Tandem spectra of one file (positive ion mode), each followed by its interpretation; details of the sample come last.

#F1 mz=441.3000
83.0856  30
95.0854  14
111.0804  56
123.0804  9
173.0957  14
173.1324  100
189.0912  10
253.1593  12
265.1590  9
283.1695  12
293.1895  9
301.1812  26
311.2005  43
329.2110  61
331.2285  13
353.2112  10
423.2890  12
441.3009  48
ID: Ion formula C28H41O4+; adduct and structure open. tR 87 s.
Assigned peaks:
83.0856 = C6H11+
95.0854 = C7H11+
111.0804 = C7H11O+
123.0804 = C8H11O+
173.0957 = C12H13O+
173.1324 = C13H17+
189.0912 = C12H13O2+
253.1593 = C18H21O+
265.1590 = C19H21O+
283.1695 = C19H23O2+
293.1895 = C21H25O+
311.2005 = C21H27O2+
329.2110 = C21H29O3+
353.2112 = C23H29O3+ (loss of C5H12O)
423.2890 = C28H39O3+ (loss of H2O)
441.3009 = C28H41O4+ precursor

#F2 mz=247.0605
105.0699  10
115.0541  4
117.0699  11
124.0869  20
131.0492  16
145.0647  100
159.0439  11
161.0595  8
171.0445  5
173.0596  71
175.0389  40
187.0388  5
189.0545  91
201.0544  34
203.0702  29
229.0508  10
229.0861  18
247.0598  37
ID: Ion formula C13H11O5+; adduct and structure open. tR 212 s.
Assigned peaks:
115.0541 = C9H7+
117.0699 = C9H9+
131.0492 = C9H7O+
145.0647 = C10H9O+
159.0439 = C10H7O2+ (loss of C3H4O3)
161.0595 = C10H9O2+ (loss of C3H2O3)
171.0445 = C11H7O2+ (loss of C2H4O3)
173.0596 = C11H9O2+ (loss of C2H2O3)
175.0389 = C10H7O3+ (loss of C3H4O2)
187.0388 = C11H7O3+ (loss of C2H4O2)
189.0545 = C11H9O3+ (loss of C2H2O2)
201.0544 = C12H9O3+ (loss of CH2O2)
203.0702 = C12H11O3+ (loss of CO2)
247.0598 = C13H11O5+ precursor

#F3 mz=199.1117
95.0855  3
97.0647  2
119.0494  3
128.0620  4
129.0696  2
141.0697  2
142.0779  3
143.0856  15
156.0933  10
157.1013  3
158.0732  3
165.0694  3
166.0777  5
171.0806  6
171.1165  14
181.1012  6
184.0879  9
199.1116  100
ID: Ion formula C14H15O+; adduct and structure open. tR 147 s.
Assigned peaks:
95.0855 = C7H11+
97.0647 = C6H9O+
119.0494 = C8H7O+ (loss of C6H8)
128.0620 = C10H8+•
129.0696 = C10H9+ (loss of C4H6O)
141.0697 = C11H9+ (loss of C3H6O)
142.0779 = C11H10+•
143.0856 = C11H11+ (loss of C3H4O)
156.0933 = C12H12+•
157.1013 = C12H13+ (loss of C2H2O)
158.0732 = C11H10O+•
165.0694 = C13H9+ (loss of CH6O)
166.0777 = C13H10+•
171.0806 = C12H11O+ (loss of C2H4)
171.1165 = C13H15+ (loss of CO)
181.1012 = C14H13+ (loss of H2O)
184.0879 = C13H12O+•
199.1116 = C14H15O+ precursor

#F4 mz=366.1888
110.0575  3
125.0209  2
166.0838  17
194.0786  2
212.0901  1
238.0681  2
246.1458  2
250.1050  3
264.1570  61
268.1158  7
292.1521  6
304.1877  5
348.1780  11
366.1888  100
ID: 3-hydroxy-6-[[(E)-3-hydroxy-2,4-dimethylhept-4-enoyl]amino]-2,4-dimethyl-5-oxohexanoic acid, C17H29NO6, [M+Na]+, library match (level 2). SMILES CCC=C(C)C(O)C(C)C(=O)NCC(=O)C(C)C(O)C(C)C(=O)O. Compound class: Organic acids and derivatives / Hydroxy acids and derivatives. tR 172 s.
Assigned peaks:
110.0575 = C4H9NNaO+
125.0209 = C4H6NaO3+
166.0838 = C7H13NNaO2+
194.0786 = C8H13NNaO3+
212.0901 = C8H15NNaO4+
238.0681 = C9H13NNaO5+
246.1458 = C13H21NNaO2+
250.1050 = C11H17NNaO4+
264.1570 = C13H23NNaO3+
268.1158 = C11H19NNaO5+ (loss of C6H10O)
292.1521 = C14H23NNaO4+ (loss of C3H6O2)
348.1780 = C17H27NNaO5+ (loss of H2O)
366.1888 = C17H29NNaO6+ precursor

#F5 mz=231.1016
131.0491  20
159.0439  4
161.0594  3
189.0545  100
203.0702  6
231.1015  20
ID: Ion formula C14H15O3+; adduct and structure open. Class: Coumarins and derivatives. tR 74 s.
Assigned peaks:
131.0491 = C9H7O+
189.0545 = C11H9O3+ (loss of C3H6)
203.0702 = C12H11O3+ (loss of C2H4)
231.1015 = C14H15O3+ precursor

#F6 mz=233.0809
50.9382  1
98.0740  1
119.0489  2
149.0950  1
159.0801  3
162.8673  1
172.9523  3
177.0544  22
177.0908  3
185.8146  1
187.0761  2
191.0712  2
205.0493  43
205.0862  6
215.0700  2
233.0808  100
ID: Ion formula C13H13O4+; adduct and structure open. tR 106 s.
Assigned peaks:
119.0489 = C8H7O+
159.0801 = C11H11O+ (loss of C2H2O3)
177.0544 = C10H9O3+ (loss of C3H4O)
177.0908 = C11H13O2+ (loss of C2O2)
187.0761 = C12H11O2+ (loss of CH2O2)
205.0493 = C11H9O4+ (loss of C2H4)
205.0862 = C12H13O3+ (loss of CO)
215.0700 = C13H11O3+ (loss of H2O)
233.0808 = C13H13O4+ precursor

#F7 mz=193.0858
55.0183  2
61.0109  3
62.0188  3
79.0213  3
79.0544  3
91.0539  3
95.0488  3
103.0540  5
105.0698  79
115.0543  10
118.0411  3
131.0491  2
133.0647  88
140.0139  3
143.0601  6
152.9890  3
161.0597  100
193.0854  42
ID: Ion formula C11H13O3+; adduct and structure open. Class: Phenols. tR 29 s.
Assigned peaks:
103.0540 = C8H7+ (loss of C3H6O3)
105.0698 = C8H9+ (loss of C3H4O3)
115.0543 = C9H7+ (loss of C2H6O3)
133.0647 = C9H9O+ (loss of C2H4O2)
161.0597 = C10H9O2+ (loss of CH4O)
193.0854 = C11H13O3+ precursor

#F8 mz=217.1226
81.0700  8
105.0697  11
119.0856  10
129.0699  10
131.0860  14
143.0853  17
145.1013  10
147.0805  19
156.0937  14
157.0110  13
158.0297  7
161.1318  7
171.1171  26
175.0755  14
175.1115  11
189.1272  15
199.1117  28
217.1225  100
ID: Ion formula C14H17O2+; adduct and structure open. tR 140 s.
Assigned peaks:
81.0700 = C6H9+
105.0697 = C8H9+
119.0856 = C9H11+ (loss of C5H6O2)
129.0699 = C10H9+ (loss of C4H8O2)
131.0860 = C10H11+ (loss of C4H6O2)
143.0853 = C11H11+ (loss of C3H6O2)
145.1013 = C11H13+ (loss of C3H4O2)
147.0805 = C10H11O+ (loss of C4H6O)
156.0937 = C12H12+•
161.1318 = C12H17+ (loss of C2O2)
171.1171 = C13H15+ (loss of CH2O2)
175.0755 = C11H11O2+ (loss of C3H6)
175.1115 = C12H15O+ (loss of C2H2O)
189.1272 = C13H17O+ (loss of CO)
199.1117 = C14H15O+ (loss of H2O)
217.1225 = C14H17O2+ precursor

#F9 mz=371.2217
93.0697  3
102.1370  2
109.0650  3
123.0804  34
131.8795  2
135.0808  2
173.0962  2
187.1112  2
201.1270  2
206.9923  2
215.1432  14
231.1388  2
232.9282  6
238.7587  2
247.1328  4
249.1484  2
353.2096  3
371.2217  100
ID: Ion formula C23H31O4+; adduct and structure open. tR 87 s.
Assigned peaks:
93.0697 = C7H9+
109.0650 = C7H9O+
123.0804 = C8H11O+
135.0808 = C9H11O+
173.0962 = C12H13O+
187.1112 = C13H15O+
201.1270 = C14H17O+
215.1432 = C15H19O+
231.1388 = C15H19O2+
247.1328 = C15H19O3+
249.1484 = C15H21O3+
371.2217 = C23H31O4+ precursor

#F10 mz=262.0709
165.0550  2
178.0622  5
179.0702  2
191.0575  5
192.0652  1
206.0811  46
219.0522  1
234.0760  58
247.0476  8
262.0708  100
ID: Ion formula C13H12NO5+; adduct and structure open. tR 80 s.
Assigned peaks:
165.0550 = C9H9O3+ (loss of C4H3NO2)
206.0811 = C11H12NO3+ (loss of C2O2)
234.0760 = C12H12NO4+ (loss of CO)
247.0476 = C12H9NO5+•
262.0708 = C13H12NO5+ precursor

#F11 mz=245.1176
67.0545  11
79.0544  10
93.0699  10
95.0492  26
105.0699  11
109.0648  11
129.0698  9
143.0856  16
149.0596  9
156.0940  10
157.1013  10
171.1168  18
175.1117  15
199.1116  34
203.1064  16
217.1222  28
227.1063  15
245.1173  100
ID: Ion formula C15H17O3+; adduct and structure open. tR 139 s.
Assigned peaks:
67.0545 = C5H7+
79.0544 = C6H7+
93.0699 = C7H9+
95.0492 = C6H7O+
105.0699 = C8H9+
109.0648 = C7H9O+
129.0698 = C10H9+
143.0856 = C11H11+
149.0596 = C9H9O2+ (loss of C6H8O)
156.0940 = C12H12+•
157.1013 = C12H13+ (loss of C3H4O3)
171.1168 = C13H15+ (loss of C2H2O3)
175.1117 = C12H15O+ (loss of C3H2O2)
199.1116 = C14H15O+ (loss of CH2O2)
203.1064 = C13H15O2+ (loss of C2H2O)
217.1222 = C14H17O2+ (loss of CO)
227.1063 = C15H15O2+ (loss of H2O)
245.1173 = C15H17O3+ precursor

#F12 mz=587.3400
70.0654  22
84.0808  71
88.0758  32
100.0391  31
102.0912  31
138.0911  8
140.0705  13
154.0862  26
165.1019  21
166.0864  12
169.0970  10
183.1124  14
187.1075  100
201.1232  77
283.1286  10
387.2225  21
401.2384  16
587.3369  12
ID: desmethylenylnocardamine, C26H46N6O9, [M+H]+, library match (level 2). SMILES O=C1CCC(=O)N(O)CCCCCNC(=O)CCC(=O)N(O)CCCCNC(=O)CCC(=O)N(O)CCCCCN1 Isomers are not excluded. Class: Phenylpropanoids and polyketides / Macrolactams. tR 35 s.
Assigned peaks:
70.0654 = C4H8N+
84.0808 = C5H10N+
88.0758 = C4H10NO+
100.0391 = C4H6NO2+
102.0912 = C5H12NO+
138.0911 = C8H12NO+
140.0705 = C7H10NO2+
154.0862 = C8H12NO2+
165.1019 = C9H13N2O+
166.0864 = C9H12NO2+
169.0970 = C8H13N2O2+
183.1124 = C9H15N2O2+
187.1075 = C8H15N2O3+
201.1232 = C9H17N2O3+
283.1286 = C13H19N2O5+
387.2225 = C17H31N4O6+
401.2384 = C18H33N4O6+
587.3369 = C26H47N6O9+ precursor

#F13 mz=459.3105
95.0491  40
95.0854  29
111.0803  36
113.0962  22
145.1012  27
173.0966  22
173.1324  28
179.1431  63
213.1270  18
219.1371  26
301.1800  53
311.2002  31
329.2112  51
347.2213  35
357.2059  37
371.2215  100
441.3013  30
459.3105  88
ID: Ion formula C28H43O5+; adduct and structure open. Class: Steroids and steroid derivatives. tR 85 s.
Assigned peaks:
95.0491 = C6H7O+
95.0854 = C7H11+
111.0803 = C7H11O+
113.0962 = C7H13O+
145.1012 = C11H13+
173.0966 = C12H13O+
173.1324 = C13H17+
179.1431 = C12H19O+
213.1270 = C15H17O+
219.1371 = C14H19O2+
301.1800 = C19H25O3+
311.2002 = C21H27O2+
329.2112 = C21H29O3+
347.2213 = C21H31O4+
357.2059 = C22H29O4+
371.2215 = C23H31O4+ (loss of C5H12O)
441.3013 = C28H41O4+ (loss of H2O)
459.3105 = C28H43O5+ precursor

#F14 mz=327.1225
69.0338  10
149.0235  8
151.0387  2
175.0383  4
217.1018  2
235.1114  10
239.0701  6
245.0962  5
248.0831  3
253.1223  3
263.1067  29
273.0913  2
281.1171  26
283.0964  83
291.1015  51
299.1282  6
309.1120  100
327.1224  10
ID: Ion formula C19H19O5+; adduct and structure open. Class: Tetralins. tR 60 s.
Chance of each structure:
CC1CC(=O)C2=C(C1)CC(O)C1(O)C2C(=O)c2cccc(O)c2C1O as [M+H-H2O]+ 0.27
Cangumycin B, CC1CC(=O)C2=C(C=CC3(O)C2C(=O)c2cccc(O)c2C3O)C1 as [M+H]+ 0.08
Cangumycin C, CC1CC(=O)C2=C(CCC34OC23C(=O)c2cccc(O)c2C4O)C1 as [M+H]+ 0.07
other 0.58
Assigned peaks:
69.0338 = C4H5O+
149.0235 = C8H5O3+
175.0383 = C10H7O3+
235.1114 = C17H15O+ (loss of C2H4O4)
239.0701 = C15H11O3+ (loss of C4H8O2)
245.0962 = C18H13O+ (loss of CH6O4)
263.1067 = C18H15O2+ (loss of CH2O2 + H2O)
281.1171 = C18H17O3+ (loss of CH2O2)
283.0964 = C17H15O4+ (loss of C2H4O)
291.1015 = C19H15O3+ (loss of 2 H2O)
299.1282 = C18H19O4+ (loss of CO)
309.1120 = C19H17O4+ (loss of H2O)
327.1224 = C19H19O5+ precursor

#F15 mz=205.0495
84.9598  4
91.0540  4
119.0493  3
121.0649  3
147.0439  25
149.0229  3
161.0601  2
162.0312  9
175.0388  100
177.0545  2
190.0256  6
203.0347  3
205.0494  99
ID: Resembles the [M+H]+ spectrum of 1H-2-benzopyran-1-one, 6,8-dihydroxy-3-methyl- (Cc1cc2cc(O)cc(O)c2c(=O)o1, m/z 193.0495); the precursor differs by +C. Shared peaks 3, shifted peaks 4. Ion C11H9O4+, neutral C11H8O4. The link is tentative. tR 60 s.
Assigned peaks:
119.0493 = C8H7O+ (loss of C3H2O3)
121.0649 = C8H9O+ (loss of C3O3)
147.0439 = C9H7O2+ (loss of C2H2O2)
149.0229 = C8H5O3+ (loss of C3H4O)
175.0388 = C10H7O3+ (loss of CH2O)
177.0545 = C10H9O3+ (loss of CO)
205.0494 = C11H9O4+ precursor

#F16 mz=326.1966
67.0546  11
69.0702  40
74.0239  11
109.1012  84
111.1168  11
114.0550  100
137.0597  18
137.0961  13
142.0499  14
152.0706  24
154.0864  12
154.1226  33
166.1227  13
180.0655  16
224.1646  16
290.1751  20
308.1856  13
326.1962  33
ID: Ion formula C17H28NO5+; adduct and structure open. tR 169 s.
Assigned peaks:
67.0546 = C5H7+
69.0702 = C5H9+
74.0239 = C2H4NO2+
109.1012 = C8H13+
111.1168 = C8H15+
114.0550 = C5H8NO2+
137.0597 = C8H9O2+
137.0961 = C9H13O+
142.0499 = C6H8NO3+
152.0706 = C8H10NO2+
154.0864 = C8H12NO2+
154.1226 = C9H16NO+
166.1227 = C10H16NO+
180.0655 = C9H10NO3+
224.1646 = C13H22NO2+
290.1751 = C17H24NO3+ (loss of 2 H2O)
308.1856 = C17H26NO4+ (loss of H2O)
326.1962 = C17H28NO5+ precursor

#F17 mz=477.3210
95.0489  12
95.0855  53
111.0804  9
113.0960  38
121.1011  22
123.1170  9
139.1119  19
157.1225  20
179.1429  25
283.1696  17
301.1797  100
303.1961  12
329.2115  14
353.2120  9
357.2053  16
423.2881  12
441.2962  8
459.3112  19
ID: Ion formula C28H45O6+; adduct and structure open. Class: Steroids and steroid derivatives. tR 88 s.
Assigned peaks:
95.0489 = C6H7O+
95.0855 = C7H11+
111.0804 = C7H11O+
113.0960 = C7H13O+
121.1011 = C9H13+
123.1170 = C9H15+
139.1119 = C9H15O+
157.1225 = C9H17O2+
179.1429 = C12H19O+
301.1797 = C19H25O3+
303.1961 = C19H27O3+
329.2115 = C21H29O3+
423.2881 = C28H39O3+ (loss of 3 H2O)
459.3112 = C28H43O5+ (loss of H2O)

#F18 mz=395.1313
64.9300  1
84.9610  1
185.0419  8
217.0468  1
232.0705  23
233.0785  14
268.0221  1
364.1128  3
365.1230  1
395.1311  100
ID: Syringin, C17H24O9, [M+Na]+, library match (level 2). SMILES c1(C=CCO)cc(OC)c(OC2OC(CO)C(O)C(O)C2O)c(OC)c1 A positional isomer or stereoisomer could give the same spectrum. Class: Organic oxygen compounds / Organooxygen compounds. tR 32 s.
Assigned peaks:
185.0419 = C6H10NaO5+
217.0468 = C10H10NaO4+
232.0705 = C11H13NaO4+•
233.0785 = C11H14NaO4+
364.1128 = C16H21NaO8+•
395.1311 = C17H24NaO9+ precursor

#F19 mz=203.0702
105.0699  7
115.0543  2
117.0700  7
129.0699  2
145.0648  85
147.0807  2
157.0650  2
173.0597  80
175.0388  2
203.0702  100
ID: Ion formula C12H11O3+; adduct and structure open. tR 214 s.
Assigned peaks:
105.0699 = C8H9+ (loss of C4H2O3)
117.0700 = C9H9+ (loss of C3H2O3)
145.0648 = C10H9O+ (loss of C2H2O2)
173.0597 = C11H9O2+ (loss of CH2O)
203.0702 = C12H11O3+ precursor

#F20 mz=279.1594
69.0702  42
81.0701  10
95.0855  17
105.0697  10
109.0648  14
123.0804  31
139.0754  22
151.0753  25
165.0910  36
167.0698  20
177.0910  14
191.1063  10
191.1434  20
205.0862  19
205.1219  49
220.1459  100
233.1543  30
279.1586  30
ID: Ion formula probably C16H23O4+. tR 136 s.
Assigned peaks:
69.0702 = C5H9+
81.0701 = C6H9+
95.0855 = C7H11+
105.0697 = C8H9+
109.0648 = C7H9O+
123.0804 = C8H11O+
139.0754 = C8H11O2+
151.0753 = C9H11O2+
165.0910 = C10H13O2+
167.0698 = C9H11O3+
177.0910 = C11H13O2+
191.1063 = C12H15O2+ (loss of C4H8O2)
191.1434 = C13H19O+ (loss of C3H4O3)
205.0862 = C12H13O3+ (loss of C4H10O)
205.1219 = C13H17O2+ (loss of C3H6O2)
220.1459 = C14H20O2+•
233.1543 = C15H21O2+ (loss of CH2O2)
279.1586 = C16H23O4+ precursor

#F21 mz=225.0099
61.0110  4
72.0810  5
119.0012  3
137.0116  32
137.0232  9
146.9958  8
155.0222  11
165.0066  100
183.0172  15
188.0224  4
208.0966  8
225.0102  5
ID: Ion formula probably C7H10KN2O2S+. tR 37 s.
Assigned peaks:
61.0110 = C2H5S+
72.0810 = C4H10N+
137.0116 = C4H6KN2O+ (loss of C3H4OS)
146.9958 = C5H4KN2O+ (loss of C2H6OS)
155.0222 = C4H8KN2O2+ (loss of C3H2S)
165.0066 = C5H6KN2O2+ (loss of C2H4S)
225.0102 = C7H10KN2O2S+ precursor

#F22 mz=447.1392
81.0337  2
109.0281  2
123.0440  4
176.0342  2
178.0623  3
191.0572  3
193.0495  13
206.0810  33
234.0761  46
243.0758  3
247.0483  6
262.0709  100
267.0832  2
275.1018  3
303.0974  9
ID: Level 2: Trichodermamide C | C21H22N2O9 | [M+H]+ | c1cc2cc(N(C)C(=O)C3=NOC4C(O)C=CC(O)C4(O)C3)c(=O)oc2c(OC)c1OC. Compound class: Coumarins and derivatives. tR 68 s.
Assigned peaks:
81.0337 = C5H5O+
109.0281 = C6H5O2+
123.0440 = C7H7O2+
176.0342 = C9H6NO3+
193.0495 = C10H9O4+
206.0810 = C11H12NO3+
234.0761 = C12H12NO4+ (piece *N(C)c1cc2ccc(OC)c(OC)c2oc1=O)
243.0758 = C13H11N2O3+
262.0709 = C13H12NO5+ (piece *C(=O)N(C)c1cc2ccc(OC)c(OC)c2oc1=O)
267.0832 = C8H15N2O8+
275.1018 = C14H15N2O4+
303.0974 = C15H15N2O5+

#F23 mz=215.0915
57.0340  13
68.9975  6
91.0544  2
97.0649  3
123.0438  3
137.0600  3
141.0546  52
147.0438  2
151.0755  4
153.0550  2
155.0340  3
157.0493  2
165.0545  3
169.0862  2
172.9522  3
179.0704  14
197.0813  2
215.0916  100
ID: [M+H]+ of annularin C (C10H14O5); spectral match. CCC(O)c1oc(=O)cc(OC)c1CO. Class: Organoheterocyclic compounds / Pyrans. tR 46 s.
Assigned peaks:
57.0340 = C3H5O+
68.9975 = C3HO2+
91.0544 = C7H7+
97.0649 = C6H9O+
123.0438 = C7H7O2+ (loss of C3H8O3)
137.0600 = C8H9O2+ (loss of C2H6O3)
141.0546 = C7H9O3+ (loss of C3H6O2)
147.0438 = C9H7O2+ (loss of CH8O3)
151.0755 = C9H11O2+ (loss of CH2O2 + H2O)
153.0550 = C8H9O3+ (loss of C2H6O2)
155.0340 = C7H7O4+ (piece *c1oc(=O)cc(OC)c1CO)
157.0493 = C7H9O4+ (piece *c1oc(=O)cc(OC)c1CO)
165.0545 = C9H9O3+ (loss of CH6O2)
169.0862 = C9H13O3+ (loss of CH2O2)
179.0704 = C10H11O3+ (loss of 2 H2O)
197.0813 = C10H13O4+ (loss of H2O)
215.0916 = C10H15O5+ precursor

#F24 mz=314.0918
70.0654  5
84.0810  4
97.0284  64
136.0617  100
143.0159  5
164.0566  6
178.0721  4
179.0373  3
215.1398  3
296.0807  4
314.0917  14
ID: Tentative: 5'-Deoxy-5'-(methylsulfinyl)adenosine (C11H15N5O4S, [M+H]+), CS(=O)CC1OC(n2cnc3c(N)ncnc32)C(O)C1O, or a close isomer. Class: Nucleosides, nucleotides, and analogues / 5'-deoxyribonucleosides. tR 30 s.
Assigned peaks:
70.0654 = C4H8N+
97.0284 = C5H5O2+
136.0617 = C5H6N5+
143.0159 = C6H7O2S+
164.0566 = C6H6N5O+
178.0721 = C7H8N5O+
314.0917 = C11H16N5O4S+ precursor

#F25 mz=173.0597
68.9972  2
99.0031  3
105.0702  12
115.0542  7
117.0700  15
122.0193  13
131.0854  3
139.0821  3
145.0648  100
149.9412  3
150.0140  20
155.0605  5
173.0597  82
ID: Ion formula C11H9O2+; adduct and structure open. tR 215 s.
Assigned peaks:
115.0542 = C9H7+ (loss of C2H2O2)
117.0700 = C9H9+ (loss of C2O2)
145.0648 = C10H9O+ (loss of CO)
173.0597 = C11H9O2+ precursor

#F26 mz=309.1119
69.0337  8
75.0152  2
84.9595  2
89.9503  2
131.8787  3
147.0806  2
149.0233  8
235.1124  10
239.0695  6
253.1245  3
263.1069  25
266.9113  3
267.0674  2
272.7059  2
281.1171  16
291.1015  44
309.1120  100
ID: Ion formula C19H17O4+; adduct and structure open. tR 74 s.
Assigned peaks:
69.0337 = C4H5O+
147.0806 = C10H11O+
149.0233 = C8H5O3+
235.1124 = C17H15O+ (loss of C2H2O3)
239.0695 = C15H11O3+ (loss of C4H6O)
263.1069 = C18H15O2+ (loss of CH2O2)
281.1171 = C18H17O3+ (loss of CO)
291.1015 = C19H15O3+ (loss of H2O)
309.1120 = C19H17O4+ precursor

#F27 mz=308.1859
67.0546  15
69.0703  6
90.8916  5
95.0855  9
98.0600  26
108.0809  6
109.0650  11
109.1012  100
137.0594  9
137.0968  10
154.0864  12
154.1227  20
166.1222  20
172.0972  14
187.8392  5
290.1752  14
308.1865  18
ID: Ion formula C17H26NO4+; adduct and structure open. tR 169 s.
Chance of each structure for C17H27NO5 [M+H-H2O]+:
Alpiniamide C, CCC=C(C)C(O)C(C)C(=O)NCC(=O)C(C)=CC(C)C(=O)O 0.11
other 0.89
Assigned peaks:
67.0546 = C5H7+
69.0703 = C5H9+
95.0855 = C7H11+
98.0600 = C5H8NO+
108.0809 = C7H10N+
109.0650 = C7H9O+
109.1012 = C8H13+
137.0594 = C8H9O2+
137.0968 = C9H13O+
154.0864 = C8H12NO2+
154.1227 = C9H16NO+
166.1222 = C10H16NO+
172.0972 = C8H14NO3+
290.1752 = C17H24NO3+ (loss of H2O)
308.1865 = C17H26NO4+ precursor

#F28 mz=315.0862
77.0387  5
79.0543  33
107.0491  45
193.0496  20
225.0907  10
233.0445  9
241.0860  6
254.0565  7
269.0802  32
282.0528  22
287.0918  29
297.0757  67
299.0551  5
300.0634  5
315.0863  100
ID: Ion formula C17H15O6+; adduct and structure open. tR 187 s.
Assigned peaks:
77.0387 = C6H5+
79.0543 = C6H7+
107.0491 = C7H7O+
193.0496 = C10H9O4+
225.0907 = C15H13O2+ (loss of C2H2O4)
233.0445 = C12H9O5+ (loss of C5H6O)
241.0860 = C15H13O3+ (loss of C2H2O3)
269.0802 = C16H13O4+ (loss of CH2O2)
282.0528 = C16H10O5+•
287.0918 = C16H15O5+ (loss of CO)
297.0757 = C17H13O5+ (loss of H2O)
299.0551 = C16H11O6+ (loss of CH4)
315.0863 = C17H15O6+ precursor

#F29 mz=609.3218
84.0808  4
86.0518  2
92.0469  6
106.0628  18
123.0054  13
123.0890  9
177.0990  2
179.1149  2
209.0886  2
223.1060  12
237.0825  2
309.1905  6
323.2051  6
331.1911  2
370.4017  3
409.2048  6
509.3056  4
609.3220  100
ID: [M+Na]+ of C26H46N6O9. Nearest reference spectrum desmethylenylnocardamine, C1(=O)CCC(=O)N(O)CCCCCNC(=O)CCC(=O)N(O)CCCCNC(=O)CCC(=O)N(O)CCCCCN1; the fit is partial, so an isomer is as likely. Class: Macrolactams. tR 48 s.
Assigned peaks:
84.0808 = C5H10N+
92.0469 = C4H7NNa+
106.0628 = C5H9NNa+
123.0054 = C4H4NaO3+
123.0890 = C5H12N2Na+
179.1149 = C8H16N2NaO+
209.0886 = C5H13N4O5+
223.1060 = C9H16N2NaO3+
323.2051 = C14H28N4NaO3+
509.3056 = C22H42N6NaO6+
609.3220 = C26H46N6NaO9+ precursor

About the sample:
Mass spectrometer: Q Exactive
Preparation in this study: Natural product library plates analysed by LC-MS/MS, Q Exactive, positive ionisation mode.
Run details: method: Q Exactive, positive mode; material: natural product library plate
Title: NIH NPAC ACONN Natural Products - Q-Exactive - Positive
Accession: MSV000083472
